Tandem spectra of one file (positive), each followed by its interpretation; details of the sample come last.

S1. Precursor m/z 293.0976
74.060 -- 33; 80.948 -- 80; 86.060 -- 63 = C4H8NO+; 88.039 -- 82 = C3H6NO2+; 90.977 -- 25; 96.922 -- 218; 98.919 -- 221; 112.896 -- 26; 114.055 -- 86 = C5H8NO2+ loss of C5H9NO6; 114.893 -- 98; 118.086 -- 587 = C5H12NO2+ loss of C5H5NO6; 120.003 -- 33; 132.065 -- 673 = C5H10NO3+ loss of C5H7NO5; 140.068 -- 32; 160.060 -- 1000 = C6H10NO4+ (*CCN(CC(=O)O)CC(=O)O); 161.064 -- 22; 164.920 -- 37; 175.119 -- 245; 293.098 -- 84 = precursor
-> C10H16N2O8, seen as [M+H]+; assigned to EDTA, O=C(O)CN(CCN(CC(=O)O)CC(=O)O)CC(=O)O. Class: Carboxylic acids and derivatives. Confidence 0.92. RT 15 s.
Candidates for C10H16N2O8 [M+H]+, with the chance of each: EDTA, O=C(O)CN(CCN(CC(=O)O)CC(=O)O)CC(=O)O, p=0.92 | not listed, p=0.08

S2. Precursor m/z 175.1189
60.056 -- 615; 70.065 -- 1000 = C4H8N+ loss of C2H7N3O2; 71.069 -- 21; 72.081 -- 56 = C4H10N+ loss of C2H5N3O2; 112.087 -- 84 = C5H10N3+ loss of CH5NO2; 116.071 -- 611 = C5H10NO2+ (*CCCC(N)C(=O)O); 130.097 -- 244 = C5H12N3O+ loss of CH3NO; 157.108 -- 38 = C6H13N4O+ loss of H2O; 158.092 -- 201 = C6H12N3O2+ loss of NH3; 175.119 -- 635 = precursor
-> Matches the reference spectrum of Arginine. Formula C6H14N4O2, ion [M+H]+, structure N=C(N)NCCCC(N)C(=O)O. Compound class: Organic acids and derivatives / Carboxylic acids and derivatives. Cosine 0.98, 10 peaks. RT 16 s.

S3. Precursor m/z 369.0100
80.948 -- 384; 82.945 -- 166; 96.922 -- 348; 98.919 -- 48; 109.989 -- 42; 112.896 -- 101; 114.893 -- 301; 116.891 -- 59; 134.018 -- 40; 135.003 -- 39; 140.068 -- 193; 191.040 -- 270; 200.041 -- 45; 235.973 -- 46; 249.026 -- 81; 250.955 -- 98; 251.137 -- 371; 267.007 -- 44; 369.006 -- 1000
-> Not annotated. RT 16 s.

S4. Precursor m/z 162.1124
60.081 -- 235 = C3H10N+ loss of C4H6O3; 85.028 -- 78 = C4H5O2+ loss of C3H11NO; 102.091 -- 80 = C5H12NO+ loss of C2H4O2; 103.039 -- 326 = C4H7O3+ loss of C3H9N; 162.112 -- 1000 = precursor
-> The ion is C7H16NO3+. Confidence 1.00. RT 17 s.

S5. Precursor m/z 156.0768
74.097 -- 31; 83.060 -- 40 = C4H7N2+ (*Cc1cnc[nH]1); 93.045 -- 29 = C5H5N2+ loss of CH5NO2; 95.060 -- 69 = C5H7N2+ loss of CH3NO2; 110.071 -- 1000 = C5H8N3+ histidine immonium; 111.075 -- 27; 130.063 -- 20; 156.077 -- 138 = precursor
-> [M+H]+, C6H9N3O2, NC(Cc1cnc[nH]1)C(=O)O, histidine [level 2]. Class: Carboxylic acids and derivatives. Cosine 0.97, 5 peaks. RT 19 s.

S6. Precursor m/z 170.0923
83.060 -- 62 = C4H7N2+ loss of C3H5NO2; 95.060 -- 21 = C5H7N2+ loss of C2H5NO2; 96.068 -- 348; 97.076 -- 111 = C5H9N2+ loss of C2H3NO2; 109.076 -- 542 = C6H9N2+ loss of CH3NO2; 124.087 -- 1000 = C6H10N3+ loss of CH2O2; 125.071 -- 59 = C6H9N2O+ loss of CH3NO; 125.090 -- 33; 126.102 -- 170 = C6H12N3+ loss of CO2; 141.041 -- 30; 151.048 -- 21; 153.066 -- 25 = C7H9N2O2+ loss of NH3; 170.092 -- 703 = precursor
-> [M+H]+, C7H11N3O2, Cn1cncc1CC(N)C(=O)O, 3-methylhistidine [level 2] The spectrum does not separate it from 1-Methyl-L-histidine (Cn1cnc(CC(N)C(=O)O)c1). Compound class: Organic acids and derivatives / Carboxylic acids and derivatives. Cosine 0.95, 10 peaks. RT 20 s.

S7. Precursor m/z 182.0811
56.965 -- 20; 91.054 -- 92 = C7H7+ loss of C2H5NO3; 95.049 -- 34 = C6H7O+ loss of C3H5NO2; 119.049 -- 265 = C8H7O+ loss of CH5NO2; 123.044 -- 419 = C7H7O2+ loss of C2H5NO; 136.076 -- 1000 = C8H10NO+ loss of CH2O2; 137.079 -- 36; 139.039 -- 60; 147.044 -- 195 = C9H7O2+ loss of H2O + NH3; 165.055 -- 346 = C9H9O3+ loss of NH3; 175.031 -- 99; 182.081 -- 40 = precursor
-> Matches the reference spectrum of Tyrosine. Formula C9H11NO3, ion [M+H]+, structure C(=O)(O)C(N)Cc1ccc(O)cc1. (Organic acids and derivatives / Carboxylic acids and derivatives). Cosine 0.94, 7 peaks. RT 20 s.

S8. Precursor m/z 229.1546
58.066 -- 19 = C3H8N+ loss of C8H13NO3; 60.081 -- 44 = C3H10N+ loss of C8H11NO3; 70.065 -- 266 = C4H8N+ loss of C7H13NO3; 71.069 -- 7; 114.055 -- 16 = C5H8NO2+ loss of C6H13NO; 114.067 -- 6; 116.070 -- 7; 124.076 -- 22 = C7H10NO+ loss of C4H11NO2; 126.092 -- 5; 127.032 -- 17; 132.065 -- 40 = C5H10NO3+ loss of C6H11N; 142.086 -- 189 = C7H12NO2+ loss of C4H9NO; 170.081 -- 18 = C8H12NO3+ loss of C3H9N; 186.108 -- 8; 229.155 -- 1000 = precursor
-> The ion is C11H21N2O3+. Class: Carboxylic acids and derivatives. Confidence 0.99. RT 21 s.
Candidates for C11H20N2O3 [M]+, with the chance of each: Tmap, CC(C(=O)N1CCCC1C(=O)[O-])[N+](C)(C)C, p=0.30 | not listed, p=0.70

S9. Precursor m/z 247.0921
56.050 -- 31; 60.045 -- 29; 70.065 -- 38; 74.060 -- 65 = C3H8NO+ loss of C6H7NO5; 86.060 -- 129 = C4H8NO+ loss of C5H7NO5; 88.039 -- 89 = C3H6NO2+ loss of C6H9NO4; 90.055 -- 23; 102.055 -- 167 = C4H8NO2+ loss of C5H7NO4; 114.055 -- 194 = C5H8NO2+ loss of C4H7NO4; 116.071 -- 81 = C5H10NO2+ loss of C4H5NO4; 132.065 -- 886 = C5H10NO3+ loss of C4H5NO3; 133.069 -- 22; 160.060 -- 1000 = C6H10NO4+ loss of C3H5NO2; 161.064 -- 28; 188.079 -- 91; 203.010 -- 41; 212.015 -- 48; 230.139 -- 20; 247.093 -- 114 = precursor
-> The ion is C9H15N2O6+. Class: Carboxylic acids and derivatives. Confidence 1.00. RT 22 s.
Candidates, with the chance of each: O=C(O)CN(CO)CCN(CC(=O)O)CC(=O)O as [M+H-H2O]+, p=0.17 | C=[N+](CCN(CC(=O)O)CC(=O)O)CC(=O)O as [M]+, p=0.06 | not listed, p=0.77

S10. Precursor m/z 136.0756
91.054 -- 1000 = C7H7+ loss of CH3NO; 92.049 -- 83 = C6H6N+ loss of C2H4O; 92.058 -- 48; 107.049 -- 30; 108.044 -- 28; 109.065 -- 28; 118.065 -- 40; 119.049 -- 517 = C8H7O+ loss of NH3; 120.052 -- 28; 136.076 -- 512 = precursor
-> The ion is C8H10NO+. Possibly formed in the source. Confidence 1.00. RT 22 s.

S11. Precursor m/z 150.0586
56.050 -- 1000 = C3H6N+ loss of C2H6O2S; 56.965 -- 70; 61.011 -- 354 = C2H5S+ loss of C3H7NO2; 74.024 -- 25 = C2H4NO2+ loss of C3H8S; 74.060 -- 64 = C3H8NO+ loss of C2H4OS; 84.044 -- 21 = C4H6NO+ loss of CH6OS; 86.993 -- 29; 87.026 -- 93 = C4H7S+ loss of CH5NO2; 90.903 -- 27; 100.024 -- 152; 102.055 -- 235 = C4H8NO2+ loss of CH4S; 104.053 -- 830 = C4H10NS+ loss of CH2O2; 105.003 -- 90; 118.035 -- 57; 122.060 -- 28; 128.019 -- 254; 133.032 -- 625 = C5H9O2S+ loss of NH3; 134.035 -- 21; 146.030 -- 31; 150.056 -- 112
-> Putatively Methionine (C5H11NO2S, [M+H]+): CSCCC(N)C(=O)O. (Organic acids and derivatives / Carboxylic acids and derivatives). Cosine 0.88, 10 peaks. RT 23 s.

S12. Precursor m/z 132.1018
56.050 -- 46 = C3H6N+ loss of C3H8O2; 69.070 -- 25; 74.060 -- 108 = C3H8NO+ loss of C3H6O; 86.060 -- 36; 86.096 -- 1000 = C5H12N+ loss of CH2O2; 87.026 -- 20; 87.100 -- 25; 90.055 -- 123 = C3H8NO2+ loss of C3H6; 102.055 -- 28; 132.102 -- 20 = precursor
-> The ion is C6H14NO2+. Class: Carboxylic acids and derivatives. Confidence 1.00. RT 23 s.

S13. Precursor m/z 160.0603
56.050 -- 131 = C3H6N+ loss of C3H4O4; 60.045 -- 164 = C2H6NO+ loss of C4H4O3; 74.060 -- 286 = C3H8NO+ loss of C3H2O3; 86.060 -- 533 = C4H8NO+ loss of C2H2O3; 88.039 -- 234 = C3H6NO2+ loss of C3H4O2; 101.047 -- 24; 102.055 -- 176 = C4H8NO2+ loss of C2H2O2; 104.070 -- 43 = C4H10NO2+ loss of C2O2; 114.055 -- 334 = C5H8NO2+ loss of CH2O2; 129.066 -- 49; 132.065 -- 1000 = C5H10NO3+ loss of CO; 133.069 -- 28; 160.060 -- 146 = precursor
-> The ion is C6H10NO4+. Class: Carboxylic acids and derivatives. Possibly formed in the source. Confidence 1.00. RT 23 s.

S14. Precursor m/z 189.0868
56.050 -- 210 = C3H6N+ loss of C4H7NO4; 58.066 -- 91 = C3H8N+ loss of C4H5NO4; 70.065 -- 46 = C4H8N+ loss of C3H5NO4; 74.060 -- 34; 84.068 -- 23; 102.055 -- 1000 = C4H8NO2+ loss of C3H5NO2; 114.055 -- 44 = C5H8NO2+ loss of C2H5NO2; 130.074 -- 54; 132.066 -- 34; 143.081 -- 86 = C6H11N2O2+ loss of CH2O2; 160.060 -- 23; 189.087 -- 131 = precursor
-> The ion is C7H13N2O4+. Class: Carboxylic acids and derivatives. Possibly formed in the source. Confidence 1.00. RT 24 s.

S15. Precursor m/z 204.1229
60.081 -- 160 = C3H10N+ loss of C6H8O4; 72.081 -- 54 = C4H10N+ loss of C5H8O4; 85.028 -- 1000 = C4H5O2+ loss of C5H13NO2; 116.071 -- 36; 144.102 -- 37; 145.049 -- 128 = C6H9O4+ loss of C3H9N; 204.123 -- 311 = precursor
-> The ion is C9H18NO4+. Class: Carboxylic acids and derivatives. Confidence 1.00. RT 24 s.

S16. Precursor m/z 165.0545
56.965 -- 130; 91.054 -- 64 = C7H7+ loss of C2H2O3; 95.049 -- 306 = C6H7O+ loss of C3H2O2; 98.060 -- 30; 103.054 -- 30; 108.039 -- 28; 109.065 -- 38; 116.036 -- 21; 119.049 -- 467 = C8H7O+ loss of CH2O2; 121.065 -- 21; 123.044 -- 1000 = C7H7O2+ loss of C2H2O; 124.034 -- 24; 124.047 -- 34; 125.041 -- 29; 130.034 -- 53; 137.060 -- 29; 139.039 -- 310 = C7H7O3+ loss of C2H2; 139.086 -- 20; 141.102 -- 45; 147.044 -- 218 = C9H7O2+ loss of H2O; 148.044 -- 70; 152.028 -- 57; 165.054 -- 47 = precursor
-> The ion is C9H9O3+. Confidence 1.00. RT 25 s.

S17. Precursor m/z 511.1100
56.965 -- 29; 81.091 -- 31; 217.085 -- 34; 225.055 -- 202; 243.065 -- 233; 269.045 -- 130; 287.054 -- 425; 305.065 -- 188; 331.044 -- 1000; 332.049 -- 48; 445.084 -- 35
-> Not annotated. RT 25 s.

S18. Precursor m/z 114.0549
56.050 -- 709 = C3H6N+ loss of C2H2O2; 56.965 -- 48; 58.029 -- 57 = C2H4NO+ loss of C3H4O; 58.065 -- 27; 68.050 -- 81 = C4H6N+ loss of CH2O2; 70.029 -- 28; 70.065 -- 68 = C4H8N+ loss of CO2; 71.952 -- 42; 72.045 -- 53 = C3H6NO+ loss of C2H2O; 72.081 -- 29; 72.937 -- 690; 86.060 -- 1000 = C4H8NO+ loss of CO; 86.071 -- 264; 87.063 -- 21; 90.948 -- 332; 91.057 -- 31; 104.082 -- 143; 108.958 -- 81
-> The ion is C5H8NO2+. Confidence 1.00. RT 27 s.

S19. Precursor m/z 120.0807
91.054 -- 33 = C7H7+ loss of CH3N; 93.070 -- 101 = C7H9+ loss of HCN; 103.054 -- 336 = C8H7+ loss of NH3; 104.057 -- 13; 118.065 -- 8; 120.081 -- 1000 = precursor
-> The ion is C8H10N+. Confidence 1.00. RT 29 s.

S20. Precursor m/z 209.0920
59.049 -- 22; 74.024 -- 197 = C2H4NO2+ loss of C8H9NO; 88.040 -- 26 = C3H6NO2+ loss of C7H7NO; 94.065 -- 1000 = C6H8N+ (*c1ccccc1N); 99.008 -- 83 = C4H3O3+ loss of C6H10N2; 103.039 -- 22; 104.049 -- 22 = C7H6N+ loss of C3H7NO3; 118.065 -- 103 = C8H8N+ loss of C2H5NO3; 120.044 -- 141 = C7H6NO+ (*C(=O)c1ccccc1N); 132.045 -- 20 = C8H6NO+ loss of C2H7NO2; 136.076 -- 322 = C8H10NO+ (*CC(=O)c1ccccc1N); 146.060 -- 418 = C9H8NO+ loss of CH5NO2; 149.060 -- 128; 150.055 -- 217 = C8H8NO2+ loss of C2H5NO; 163.087 -- 150 = C9H11N2O+ loss of CH2O2; 164.071 -- 71 = C9H10NO2+ loss of CH3NO; 174.055 -- 265 = C10H8NO2+ loss of H2O + NH3; 184.870 -- 22; 192.065 -- 325 = C10H10NO3+ loss of NH3; 209.092 -- 109 = precursor
-> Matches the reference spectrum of Kynurenine. Formula C10H12N2O3, ion [M+H]+, structure Nc1ccccc1C(=O)CC(N)C(=O)O. Compound class: Organic oxygen compounds / Organooxygen compounds. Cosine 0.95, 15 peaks. RT 30 s.

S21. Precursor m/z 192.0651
58.066 -- 119; 94.065 -- 292 = C6H8N+ loss of C4H2O3; 99.008 -- 122 = C4H3O3+ loss of C6H7N; 102.055 -- 73; 104.049 -- 140 = C7H6N+ loss of C3H4O3; 104.059 -- 27; 116.071 -- 98; 118.065 -- 30; 132.044 -- 88 = C8H6NO+ loss of C2H4O2; 136.076 -- 33; 146.060 -- 1000 = C9H8NO+ loss of CH2O2; 146.097 -- 43; 147.063 -- 35; 150.055 -- 324 = C8H8NO2+ loss of C2H2O; 164.070 -- 52 = C9H10NO2+ loss of CO; 174.055 -- 351 = C10H8NO2+ loss of H2O; 192.065 -- 140 = precursor
-> The ion is C10H10NO3+. Confidence 1.00. RT 31 s.

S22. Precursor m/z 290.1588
60.081 -- 220 = C3H10N+; 83.049 -- 39 = C5H7O+; 85.028 -- 1000 = C4H5O2+; 91.913 -- 43; 101.060 -- 168 = C5H9O2+ loss of C8H15NO4; 111.044 -- 260 = C6H7O2+ loss of C7H17NO4; 129.054 -- 309 = C6H9O3+ loss of C7H15NO3; 144.102 -- 48 = C7H14NO2+ loss of C6H10O4; 147.065 -- 128; 155.136 -- 23; 213.076 -- 240 = C10H13O5+ loss of C3H11NO; 231.086 -- 282 = C10H15O6+ loss of C3H9N; 290.160 -- 920 = precursor
-> CAR 6:1;O2, C13H23NO6, [M+H]+ (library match). Compound class: acylcarnitine. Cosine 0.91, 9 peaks. RT 32 s.

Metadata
Species: Homo sapiens
Mass spectrometer: Q Exactive
Preparation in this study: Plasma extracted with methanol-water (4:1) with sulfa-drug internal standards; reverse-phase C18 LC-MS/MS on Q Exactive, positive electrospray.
Sample metadata: time: Visit2; extract: methanol-water (4:1); method: C18 positive mode Q Exactive; sampling clock time: 8:05; material: blood plasma; clinical group: healthy baseline
Study: ONR Primary - Human-Plasma
